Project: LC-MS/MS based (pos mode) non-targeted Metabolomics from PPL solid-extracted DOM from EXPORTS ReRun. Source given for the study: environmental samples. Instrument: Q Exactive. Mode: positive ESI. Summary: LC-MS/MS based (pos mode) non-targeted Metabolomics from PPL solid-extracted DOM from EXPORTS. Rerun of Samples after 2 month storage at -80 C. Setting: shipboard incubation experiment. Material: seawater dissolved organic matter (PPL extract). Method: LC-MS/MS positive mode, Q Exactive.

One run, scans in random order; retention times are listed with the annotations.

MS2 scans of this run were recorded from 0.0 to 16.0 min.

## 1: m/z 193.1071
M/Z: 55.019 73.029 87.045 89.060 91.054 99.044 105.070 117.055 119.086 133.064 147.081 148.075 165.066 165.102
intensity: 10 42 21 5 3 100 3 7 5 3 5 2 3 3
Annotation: Ion C8H17O5+, likely [M+H]+ of C8H16O5; structure open. Elutes at 125 s.
Peak formulas, by exact mass: 117.055 C5H9O3+ (C3H8O2 lost) | 99.044 C5H7O2+ (C3H10O3 lost) | 89.060 C4H9O2+ | 87.045 C4H7O2+ | 73.029 C3H5O2+ | 55.019 C3H3O+

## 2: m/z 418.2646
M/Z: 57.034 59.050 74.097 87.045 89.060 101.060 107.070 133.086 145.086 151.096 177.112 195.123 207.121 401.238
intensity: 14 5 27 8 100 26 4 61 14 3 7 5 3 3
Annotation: Composition C17H40NO10+; not identified further. Class: Glycerolipids. Elutes at 157 s.
Peak formulas, by exact mass: 195.123 C8H19O5+ | 177.112 C8H17O4+ | 145.086 C7H13O3+ | 133.086 C6H13O3+ | 107.070 C4H11O3+ | 101.060 C5H9O2+ | 89.060 C4H9O2+ | 87.045 C4H7O2+ | 59.050 C3H7O+ | 57.034 C3H5O+

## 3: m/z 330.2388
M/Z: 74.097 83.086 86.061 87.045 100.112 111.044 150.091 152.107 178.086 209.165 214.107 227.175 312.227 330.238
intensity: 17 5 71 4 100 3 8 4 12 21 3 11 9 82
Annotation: Ion C16H32N3O4+, likely [M+H]+ of C16H31N3O4; structure open. Class: Carboxylic acids and derivatives. Elutes at 87 s.
Possible structures for C16H31N3O4 [M+H]+ (probability): NCCCCCCNC(=O)CCCCC(=O)NCCCC(=O)O (in silico) 16% | something else 84%
Peak formulas, by exact mass: 330.238 precursor | 227.175 C12H23N2O2+ | 209.165 C12H21N2O+ | 152.107 C9H14NO+ | 150.091 C9H12NO+ | 100.112 C6H14N+ | 86.061 C4H8NO+ | 83.086 C6H11+ | 74.097 C4H12N+

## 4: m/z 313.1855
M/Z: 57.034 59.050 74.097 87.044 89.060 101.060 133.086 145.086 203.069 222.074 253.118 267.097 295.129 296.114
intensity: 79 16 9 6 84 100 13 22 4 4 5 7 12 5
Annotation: Ion C13H29O8+, likely [M+H]+ of C13H28O8; structure open. Elutes at 113 s.
Possible structures for C13H28O8 [M+H]+ (probability): OCCOCCOCCOCC(O)COCCOCCO (in silico) 13% | OCCOCCOCCOCC(CO)OCCOCCO 8% | OCCOCCOCC(COCCO)OCCOCCO 4% | pentaerythritol ethoxylate (3/4 EO/OH), OCCOCC(COCCO)(COCCO)COCCO 3% | something else 72%
Peak formulas, by exact mass: 145.086 C7H13O3+ | 133.086 C6H13O3+ | 101.060 C5H9O2+ | 89.060 C4H9O2+ | 87.044 C4H7O2+ | 59.050 C3H7O+ | 57.034 C3H5O+

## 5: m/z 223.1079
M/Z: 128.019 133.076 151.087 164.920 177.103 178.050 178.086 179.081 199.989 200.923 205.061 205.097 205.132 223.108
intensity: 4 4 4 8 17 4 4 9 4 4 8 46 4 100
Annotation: Composition C11H15N2O3+; not identified further. Elutes at 69 s.
Peak formulas, by exact mass: 223.108 precursor | 205.097 C11H13N2O2+ (H2O lost) | 179.081 C9H11N2O2+ (C2H4O lost) | 178.050 C9H8NO3+ (C2H7N lost) | 177.103 C10H13N2O+ (CH2O2 lost) | 151.087 C8H11N2O+ (C3H4O2 lost) | 133.076 C8H9N2+ (C3H6O3 lost)

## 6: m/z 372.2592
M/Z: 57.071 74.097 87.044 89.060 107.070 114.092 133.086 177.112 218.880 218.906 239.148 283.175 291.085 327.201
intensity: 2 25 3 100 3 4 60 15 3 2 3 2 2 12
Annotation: Composition C16H38NO8+; not identified further. Elutes at 152 s.
Peak formulas, by exact mass: 327.201 C14H31O8+ (C2H7N lost) | 177.112 C8H17O4+ | 133.086 C6H13O3+ | 89.060 C4H9O2+

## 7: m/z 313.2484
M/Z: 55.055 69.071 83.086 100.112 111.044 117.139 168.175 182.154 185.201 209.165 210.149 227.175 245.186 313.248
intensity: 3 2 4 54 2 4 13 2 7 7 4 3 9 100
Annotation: Ion C17H33N2O3+, likely [M+H]+ of C17H32N2O3; structure open. Class: Fatty Acyls. Elutes at 158 s.
Possible structures for C17H32N2O3 [M+H]+ (probability): O=C(O)CCCCC(=O)NCCCCCCNC1CCCC1 (in silico) 17% | something else 83%
Peak formulas, by exact mass: 313.248 precursor | 245.186 C12H25N2O3+ (C5H8 lost) | 227.175 C12H23N2O2+ (C5H10O lost) | 210.149 C12H20NO2+ | 209.165 C12H21N2O+ | 185.201 C11H25N2+ | 182.154 C11H20NO+ | 168.175 C11H22N+ | 117.139 C6H17N2+ | 100.112 C6H14N+ | 83.086 C6H11+ | 55.055 C4H7+

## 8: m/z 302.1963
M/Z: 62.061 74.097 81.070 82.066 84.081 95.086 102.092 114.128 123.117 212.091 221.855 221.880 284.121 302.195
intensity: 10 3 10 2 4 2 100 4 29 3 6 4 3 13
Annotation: Ion C15H28NO5+, likely [M+H]+ of C15H27NO5; structure open. Elutes at 80 s.
Possible structures for C15H27NO5 [M+H]+ (probability): CC1(C)CC(OC(=O)CCC(=O)O)CC(C)(C)N1CCO 51% | something else 49%
Peak formulas, by exact mass: 302.195 precursor | 123.117 C9H15+ | 102.092 C5H12NO+ | 81.070 C6H9+ | 62.061 C2H8NO+

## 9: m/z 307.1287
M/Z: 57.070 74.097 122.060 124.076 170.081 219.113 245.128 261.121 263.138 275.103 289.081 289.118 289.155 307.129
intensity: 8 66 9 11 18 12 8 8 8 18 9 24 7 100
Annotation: Best ion formula, uncertain: C15H19N2O5+. Elutes at 99 s.
Peak formulas, by exact mass: 307.129 precursor | 289.118 C15H17N2O4+ (H2O lost) | 275.103 C14H15N2O4+ (CH4O lost) | 219.113 C12H15N2O2+ (C3H4O3 lost) | 124.076 C7H10NO+ | 122.060 C7H8NO+ | 74.097 C4H12N+ | 57.070 C4H9+

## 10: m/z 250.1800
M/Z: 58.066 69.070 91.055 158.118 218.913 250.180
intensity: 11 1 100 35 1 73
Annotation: Ion C15H24NO2+, likely [M]+ of C15H24NO2; structure open. Elutes at 141 s.
Possible structures for C15H24NO2 [M]+ (probability): C[N+](C)(CCCCCC(=O)O)Cc1ccccc1 (in silico) 23% | something else 77%
Peak formulas, by exact mass: 250.180 precursor | 158.118 C8H16NO2+ (C7H8 lost) | 91.055 C7H7+ | 58.066 C3H8N+

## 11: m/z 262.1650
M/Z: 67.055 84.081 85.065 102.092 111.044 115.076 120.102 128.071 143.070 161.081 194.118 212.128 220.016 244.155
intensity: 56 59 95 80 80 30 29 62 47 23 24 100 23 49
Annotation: Ion C12H24NO5+, likely [M+H]+ of C12H23NO5; structure open. Elutes at 147 s.
Peak formulas, by exact mass: 244.155 C12H22NO4+ (H2O lost) | 212.128 C11H18NO3+ (CH6O2 lost) | 194.118 C11H16NO2+ (CH8O3 lost) | 161.081 C7H13O4+ | 143.070 C7H11O3+ | 128.071 C6H10NO2+ | 120.102 C5H14NO2+ | 115.076 C6H11O2+ | 111.044 C6H7O2+ | 102.092 C5H12NO+ | 85.065 C5H9O+ | 84.081 C5H10N+ | 67.055 C5H7+

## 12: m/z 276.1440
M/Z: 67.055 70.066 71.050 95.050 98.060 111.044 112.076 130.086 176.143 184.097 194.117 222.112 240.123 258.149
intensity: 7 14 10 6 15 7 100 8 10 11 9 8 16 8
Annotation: Ion C12H22NO6+, likely [M+H]+ of C12H21NO6; structure open. Elutes at 117 s.
Peak formulas, by exact mass: 240.123 C12H18NO4+ (2 H2O lost) | 194.117 C11H16NO2+ (CH6O4 lost) | 184.097 C9H14NO3+ (C3H8O3 lost) | 130.086 C6H12NO2+ | 112.076 C6H10NO+ | 111.044 C6H7O2+ | 98.060 C5H8NO+ | 95.050 C6H7O+ | 71.050 C4H7O+ | 70.066 C4H8N+ | 67.055 C5H7+

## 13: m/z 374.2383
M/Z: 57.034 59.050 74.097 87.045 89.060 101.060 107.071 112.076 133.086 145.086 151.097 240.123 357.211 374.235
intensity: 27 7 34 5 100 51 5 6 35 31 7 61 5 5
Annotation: Composition C15H36NO9+; not identified further. Elutes at 137 s.
Peak formulas, by exact mass: 374.235 precursor | 151.097 C6H15O4+ | 145.086 C7H13O3+ | 133.086 C6H13O3+ | 107.071 C4H11O3+ | 101.060 C5H9O2+ | 89.060 C4H9O2+ | 87.045 C4H7O2+ | 59.050 C3H7O+ | 57.034 C3H5O+

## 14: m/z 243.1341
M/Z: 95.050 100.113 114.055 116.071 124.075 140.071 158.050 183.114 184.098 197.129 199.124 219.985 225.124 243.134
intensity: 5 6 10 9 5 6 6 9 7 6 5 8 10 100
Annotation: Composition C11H19N2O4+; not identified further. Elutes at 55 s.
Peak formulas, by exact mass: 243.134 precursor | 225.124 C11H17N2O3+ (H2O lost) | 197.129 C10H17N2O2+ (CH2O2 lost) | 184.098 C9H14NO3+ (C2H5NO lost) | 183.114 C9H15N2O2+ (C2H4O2 lost) | 140.071 C7H10NO2+ | 124.075 C7H10NO+ | 116.071 C5H10NO2+ | 114.055 C5H8NO2+ | 100.113 C6H14N+ | 95.050 C6H7O+

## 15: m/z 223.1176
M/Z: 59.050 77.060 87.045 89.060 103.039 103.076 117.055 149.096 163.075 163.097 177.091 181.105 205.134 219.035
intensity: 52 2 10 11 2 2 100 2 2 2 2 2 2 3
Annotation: Ion C9H19O6+, likely [M+H]+ of C9H18O6; structure open. Class: Carboxylic acids and derivatives. Elutes at 127 s.
Possible structures for C9H18O6 [M+H]+ (probability): methyl 2-[2-[2-(2-hydroxyethoxy)ethoxy]ethoxy]acetate, COC(=O)COCCOCCOCCO 22% | 2-[2-(2-hydroxyethoxy)ethoxy]ethyl 2-methoxyacetate, COCC(=O)OCCOCCOCCO 12% | something else 66%
Peak formulas, by exact mass: 117.055 C5H9O3+ | 89.060 C4H9O2+ | 87.045 C4H7O2+ | 59.050 C3H7O+

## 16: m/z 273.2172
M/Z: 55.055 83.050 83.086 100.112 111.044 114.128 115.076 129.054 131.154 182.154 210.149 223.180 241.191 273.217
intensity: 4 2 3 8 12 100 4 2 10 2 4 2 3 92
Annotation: Ion C14H29N2O3+, likely [M+H]+ of C14H28N2O3; structure open. Class: Fatty Acyls. Elutes at 130 s.
Possible structures for C14H28N2O3 [M+H]+ (probability): CNCCCCCCNC(=O)CCCCCC(=O)O (in silico) 14% | something else 86%
Peak formulas, by exact mass: 273.217 precursor | 131.154 C7H19N2+ | 115.076 C6H11O2+ | 114.128 C7H16N+ | 111.044 C6H7O2+ | 100.112 C6H14N+ | 55.055 C4H7+

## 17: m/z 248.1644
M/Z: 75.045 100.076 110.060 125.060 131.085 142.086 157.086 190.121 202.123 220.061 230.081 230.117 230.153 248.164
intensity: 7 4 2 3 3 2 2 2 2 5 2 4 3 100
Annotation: Composition C15H22NO2+; not identified further. Elutes at 120 s.
Peak formulas, by exact mass: 248.164 precursor | 202.123 C13H16NO+ (C2H6O lost) | 142.086 C7H12NO2+ | 131.085 C10H11+ | 125.060 C7H9O2+ | 110.060 C6H8NO+ | 100.076 C5H10NO+ | 75.045 C3H7O2+

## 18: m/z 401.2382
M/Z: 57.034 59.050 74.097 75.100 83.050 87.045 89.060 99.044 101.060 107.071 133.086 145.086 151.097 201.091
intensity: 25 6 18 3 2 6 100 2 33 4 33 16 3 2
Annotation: Ion C17H37O10+, likely [M+H]+ of C17H36O10; structure open. Elutes at 155 s.
Possible structures for C17H36O10 [M+H]+ (probability): OCCOCCOCCOCCOCC(O)COCCOCCOCCO (in silico) 8% | OCCOCCOCCOCCOCC(CO)OCCOCCOCCO (in silico) 3% | something else 89%
Peak formulas, by exact mass: 145.086 C7H13O3+ | 133.086 C6H13O3+ | 101.060 C5H9O2+ | 89.060 C4H9O2+ | 87.045 C4H7O2+ | 59.050 C3H7O+ | 57.034 C3H5O+

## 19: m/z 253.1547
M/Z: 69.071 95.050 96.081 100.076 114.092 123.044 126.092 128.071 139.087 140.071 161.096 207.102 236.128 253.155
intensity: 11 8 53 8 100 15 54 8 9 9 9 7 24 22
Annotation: Composition C13H21N2O3+; not identified further. Elutes at 162 s.
Peak formulas, by exact mass: 253.155 precursor | 236.128 C13H18NO3+ (NH3 lost) | 207.102 C12H15O3+ (CH6N2 lost) | 161.096 C11H13O+ (C2H8N2O2 lost) | 140.071 C7H10NO2+ | 139.087 C7H11N2O+ | 128.071 C6H10NO2+ | 126.092 C7H12NO+ | 123.044 C7H7O2+ | 114.092 C6H12NO+ | 100.076 C5H10NO+ | 96.081 C6H10N+ | 95.050 C6H7O+ | 69.071 C5H9+

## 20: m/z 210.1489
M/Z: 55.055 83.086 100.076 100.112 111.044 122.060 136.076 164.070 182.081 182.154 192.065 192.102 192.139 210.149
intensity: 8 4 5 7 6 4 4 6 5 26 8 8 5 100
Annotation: Composition C12H20NO2+; not identified further. Elutes at 74 s.
Peak formulas, by exact mass: 210.149 precursor | 192.139 C12H18NO+ (H2O lost) | 182.154 C11H20NO+ (CO lost) | 136.076 C8H10NO+ (C4H10O lost) | 122.060 C7H8NO+ (C5H12O lost) | 111.044 C6H7O2+ (C6H13N lost) | 100.112 C6H14N+ | 100.076 C5H10NO+ | 83.086 C6H11+ | 55.055 C4H7+

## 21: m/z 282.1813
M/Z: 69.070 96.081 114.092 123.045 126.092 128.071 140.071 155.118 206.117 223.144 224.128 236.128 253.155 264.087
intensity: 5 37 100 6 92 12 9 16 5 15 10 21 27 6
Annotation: Best ion formula, uncertain: C14H24N3O3+. Elutes at 162 s.
Peak formulas, by exact mass: 253.155 C13H21N2O3+ (CH3N lost) | 236.128 C13H18NO3+ (CH6N2 lost) | 224.128 C12H18NO3+ (C2H6N2 lost) | 223.144 C12H19N2O2+ (C2H5NO lost) | 206.117 C12H16NO2+ (C2H8N2O lost) | 155.118 C8H15N2O+ | 140.071 C7H10NO2+ | 128.071 C6H10NO2+ | 126.092 C7H12NO+ | 123.045 C7H7O2+ | 114.092 C6H12NO+ | 96.081 C6H10N+ | 69.070 C5H9+

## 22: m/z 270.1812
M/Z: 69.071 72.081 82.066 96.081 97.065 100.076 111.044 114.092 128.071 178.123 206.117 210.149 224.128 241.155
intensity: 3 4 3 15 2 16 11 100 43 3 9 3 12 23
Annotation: Composition C13H24N3O3+; not identified further. Another ion of the same compound would help confirm this. Elutes at 128 s.
Peak formulas, by exact mass: 241.155 C12H21N2O3+ (CH3N lost) | 224.128 C12H18NO3+ (CH6N2 lost) | 206.117 C12H16NO2+ (CH8N2O lost) | 128.071 C6H10NO2+ | 114.092 C6H12NO+ | 111.044 C6H7O2+ | 100.076 C5H10NO+ | 96.081 C6H10N+ | 72.081 C4H10N+

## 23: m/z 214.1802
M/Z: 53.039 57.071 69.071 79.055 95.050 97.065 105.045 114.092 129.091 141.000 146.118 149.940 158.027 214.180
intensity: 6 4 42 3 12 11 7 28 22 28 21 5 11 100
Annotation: Ion C12H24NO2+, likely [M+H]+ of C12H23NO2; structure open. Elutes at 153 s.
Peak formulas, by exact mass: 214.180 precursor | 146.118 C7H16NO2+ (C5H8 lost) | 129.091 C7H13O2+ (C5H11N lost) | 114.092 C6H12NO+ | 97.065 C6H9O+ | 95.050 C6H7O+ | 79.055 C6H7+ | 69.071 C5H9+ | 57.071 C4H9+ | 53.039 C4H5+

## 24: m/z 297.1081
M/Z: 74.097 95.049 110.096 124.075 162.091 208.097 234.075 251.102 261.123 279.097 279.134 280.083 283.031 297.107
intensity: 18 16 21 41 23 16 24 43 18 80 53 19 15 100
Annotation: Composition C13H17N2O6+; not identified further. Elutes at 81 s.
Possible structures for C13H16N2O6 [M+H]+ (probability): Cc1ncc(CO)c(C=NC(CCC(=O)O)C(=O)O)c1O 20% | something else 80%
Peak formulas, by exact mass: 297.107 precursor | 280.083 C13H14NO6+ (NH3 lost) | 279.097 C13H15N2O5+ (H2O lost) | 208.097 C11H14NO3+ (C2H3NO3 lost) | 124.075 C7H10NO+ | 110.096 C7H12N+ | 95.049 C6H7O+ | 74.097 C4H12N+

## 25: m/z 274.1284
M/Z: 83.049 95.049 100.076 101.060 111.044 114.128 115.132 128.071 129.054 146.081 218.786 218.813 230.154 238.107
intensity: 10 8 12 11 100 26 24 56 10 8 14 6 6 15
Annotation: Ion C12H20NO6+, likely [M+H]+ of C12H19NO6; structure open. Elutes at 128 s.
Peak formulas, by exact mass: 146.081 C6H12NO3+ | 129.054 C6H9O3+ | 128.071 C6H10NO2+ | 114.128 C7H16N+ | 111.044 C6H7O2+ | 101.060 C5H9O2+ | 100.076 C5H10NO+ | 95.049 C6H7O+ | 83.049 C5H7O+

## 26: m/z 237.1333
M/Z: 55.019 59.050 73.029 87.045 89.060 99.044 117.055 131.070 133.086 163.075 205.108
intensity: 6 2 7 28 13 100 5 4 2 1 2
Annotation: Ion C10H21O6+, likely [M+H]+ of C10H20O6; structure open. Class: Carboxylic acids and derivatives. Elutes at 156 s.
Possible structures for C10H20O6 [M+H]+ (probability): methyl 3-[2-[2-(2-hydroxyethoxy)ethoxy]ethoxy]propanoate, COC(=O)CCOCCOCCOCCO 7% | COCCOC(=O)CCOCCOCCO (in silico) 4% | something else 89%
Peak formulas, by exact mass: 131.070 C6H11O3+ | 117.055 C5H9O3+ | 99.044 C5H7O2+ | 89.060 C4H9O2+ | 87.045 C4H7O2+ | 73.029 C3H5O2+ | 55.019 C3H3O+

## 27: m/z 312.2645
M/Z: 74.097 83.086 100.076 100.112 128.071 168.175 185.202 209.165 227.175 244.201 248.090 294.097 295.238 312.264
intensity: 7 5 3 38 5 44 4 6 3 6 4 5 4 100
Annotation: Best ion formula, uncertain: C17H34N3O2+. Elutes at 129 s.
Peak formulas, by exact mass: 312.264 precursor | 295.238 C17H31N2O2+ (NH3 lost) | 227.175 C12H23N2O2+ (C5H11N lost) | 209.165 C12H21N2O+ | 185.202 C11H25N2+ | 168.175 C11H22N+ | 128.071 C6H10NO2+ | 100.112 C6H14N+ | 100.076 C5H10NO+ | 83.086 C6H11+ | 74.097 C4H12N+

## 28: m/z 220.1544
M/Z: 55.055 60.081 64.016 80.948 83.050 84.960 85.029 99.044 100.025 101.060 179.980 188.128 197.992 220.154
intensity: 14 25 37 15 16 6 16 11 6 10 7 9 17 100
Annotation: Composition C10H22NO4+; not identified further. Elutes at 45 s.
Possible structures for C10H22NO4 [M]+ (probability): COC1OC(C)C(O)C([N+](C)(C)C)C1O 28% | COC1OC(C)C(O)C(O)C1[N+](C)(C)C (in silico) 4% | something else 68%
Peak formulas, by exact mass: 220.154 precursor | 188.128 C9H18NO3+ (CH4O lost) | 101.060 C5H9O2+ | 99.044 C5H7O2+ | 85.029 C4H5O2+ | 83.050 C5H7O+ | 60.081 C3H10N+ | 55.055 C4H7+

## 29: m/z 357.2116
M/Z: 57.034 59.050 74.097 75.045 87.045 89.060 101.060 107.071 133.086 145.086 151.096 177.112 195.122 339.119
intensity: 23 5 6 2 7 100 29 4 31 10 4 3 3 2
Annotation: Ion C15H33O9+, likely [M+H]+ of C15H32O9; structure open. Class: Glycerolipids. Elutes at 138 s.
Possible structures for C15H32O9 [M+H]+ (probability): 1,3-bis[2-[2-(2-hydroxyethoxy)ethoxy]ethoxy]propan-2-ol, OCCOCCOCCOCC(O)COCCOCCOCCO 16% | something else 84%
Peak formulas, by exact mass: 145.086 C7H13O3+ | 133.086 C6H13O3+ | 107.071 C4H11O3+ | 101.060 C5H9O2+ | 89.060 C4H9O2+ | 87.045 C4H7O2+ | 59.050 C3H7O+ | 57.034 C3H5O+

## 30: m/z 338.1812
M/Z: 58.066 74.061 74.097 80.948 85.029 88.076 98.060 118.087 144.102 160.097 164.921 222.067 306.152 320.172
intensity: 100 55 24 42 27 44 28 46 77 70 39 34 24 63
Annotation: Ion C14H28NO8+, likely [M+H]+ of C14H27NO8; structure open. Class: Organooxygen compounds. Elutes at 51 s.
Peak formulas, by exact mass: 320.172 C14H26NO7+ (H2O lost) | 160.097 C7H14NO3+ | 144.102 C7H14NO2+ | 118.087 C5H12NO2+ | 98.060 C5H8NO+ | 88.076 C4H10NO+ | 85.029 C4H5O2+ | 74.097 C4H12N+ | 74.061 C3H8NO+ | 58.066 C3H8N+

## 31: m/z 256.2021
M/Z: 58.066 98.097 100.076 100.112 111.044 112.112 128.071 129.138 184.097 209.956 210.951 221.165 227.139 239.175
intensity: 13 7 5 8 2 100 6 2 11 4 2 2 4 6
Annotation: Ion C13H26N3O2+, likely [M+H]+ of C13H25N3O2; structure open. Elutes at 53 s.
Peak formulas, by exact mass: 239.175 C13H23N2O2+ (NH3 lost) | 128.071 C6H10NO2+ | 112.112 C7H14N+ | 100.112 C6H14N+ | 100.076 C5H10NO+ | 98.097 C6H12N+ | 58.066 C3H8N+

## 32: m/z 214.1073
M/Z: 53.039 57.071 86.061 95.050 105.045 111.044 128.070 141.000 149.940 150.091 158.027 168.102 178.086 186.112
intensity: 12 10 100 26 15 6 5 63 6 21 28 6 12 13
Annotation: Composition C10H16NO4+; not identified further. Elutes at 113 s.
Peak formulas, by exact mass: 186.112 C9H16NO3+ (CO lost) | 178.086 C10H12NO2+ (2 H2O lost) | 168.102 C9H14NO2+ (CH2O2 lost) | 150.091 C9H12NO+ (CH2O2 + H2O lost) | 128.070 C6H10NO2+ (C4H6O2 lost) | 111.044 C6H7O2+ | 95.050 C6H7O+ | 86.061 C4H8NO+ | 57.071 C4H9+ | 53.039 C4H5+
